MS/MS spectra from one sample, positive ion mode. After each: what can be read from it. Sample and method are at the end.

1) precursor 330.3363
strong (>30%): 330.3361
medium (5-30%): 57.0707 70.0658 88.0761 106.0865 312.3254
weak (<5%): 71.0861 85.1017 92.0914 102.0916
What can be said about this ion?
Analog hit: Lauryldiethanolamine | CCCCCCCCCCCCN(CCO)CCO | [M+H]+ | delta +56.0626 | +C4H8. Likely C20H43NO2, observed as [M+H]+. Likely change: C4H8 more (longer chain). Collision energy 27.5.

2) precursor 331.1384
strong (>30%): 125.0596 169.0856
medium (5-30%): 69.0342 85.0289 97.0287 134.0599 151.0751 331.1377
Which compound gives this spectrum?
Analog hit: 2-methyl-3-[(2S,3R,4S,5S,6R)-3,4,5-trihydroxy-6-(hydroxymethyl)oxan-2-yl]oxypyran-4-one | Cc1occc(=O)c1OC1OC(CO)C(O)C(O)C1O | [M+H]+ | delta +42.0470 | +C3H6. That gives C15H22O8 ([M+H]+). Treat the relationship as a lead only. Collision energy 27.5.

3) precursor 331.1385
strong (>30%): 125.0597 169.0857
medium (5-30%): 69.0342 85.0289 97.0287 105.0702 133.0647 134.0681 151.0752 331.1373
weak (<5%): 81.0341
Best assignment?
Ion C15H23O8+, likely [M+H]+ of C15H22O8; structure open. Confidence 0.86. Collision energy 27.5.

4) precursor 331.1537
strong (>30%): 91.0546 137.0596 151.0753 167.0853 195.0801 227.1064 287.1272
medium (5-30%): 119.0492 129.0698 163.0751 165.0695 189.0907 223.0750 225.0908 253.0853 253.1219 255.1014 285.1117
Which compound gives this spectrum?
Ion C19H23O5+, likely [M+H]+ of C19H22O5; structure open. Confidence 0.85. Collision energy 27.5.

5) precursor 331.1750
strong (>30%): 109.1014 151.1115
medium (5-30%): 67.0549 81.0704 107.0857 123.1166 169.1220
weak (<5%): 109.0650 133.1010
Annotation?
Ion C16H27O7+, likely [M+H]+ of C16H26O7; structure open. Confidence 0.88. Collision energy 27.5.
Ranked candidates for C16H26O7 [M+H]+: Schizonepetoside D, C=C(COC1OC(CO)C(O)C(O)C1O)C1CCC(C)CC1=O (0.10) | Picrocrocin, CC1=C(C=O)C(C)(C)CC(OC2OC(CO)C(O)C(O)C2O)C1 (0.05) | none of these (0.85)

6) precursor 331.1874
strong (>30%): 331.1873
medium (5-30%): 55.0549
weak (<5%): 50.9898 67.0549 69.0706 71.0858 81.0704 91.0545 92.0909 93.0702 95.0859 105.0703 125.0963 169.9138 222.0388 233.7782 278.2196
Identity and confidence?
The ion is C18H28NaO4+. Confidence 0.92. Collision energy 27.5.
Ranked candidates for C18H28O4 [M+Na]+: 5-O-Methylembelin, CCCCCCCCCCCC1=C(O)C(=O)C=C(OC)C1=O (0.28) | none of these (0.72)

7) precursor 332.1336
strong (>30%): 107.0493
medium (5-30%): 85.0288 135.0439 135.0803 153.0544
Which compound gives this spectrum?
Ion C14H22NO8+, likely [M+NH4]+ of C14H18O8; structure open. Likely class: Organooxygen compounds. Confidence 0.96. Collision energy 27.5.

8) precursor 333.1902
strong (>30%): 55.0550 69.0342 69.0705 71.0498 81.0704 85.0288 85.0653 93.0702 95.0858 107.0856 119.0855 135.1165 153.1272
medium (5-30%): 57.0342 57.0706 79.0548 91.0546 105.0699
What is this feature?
Ion C16H29O7+, likely [M+H]+ of C16H28O7; structure open. Confidence 0.97. Collision energy 27.5.

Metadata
Source given for the study: Prunus persica
Instrument: Q Exactive
Study: Reference metabolome of Prunus persica, several tissues, redundant spectra removed
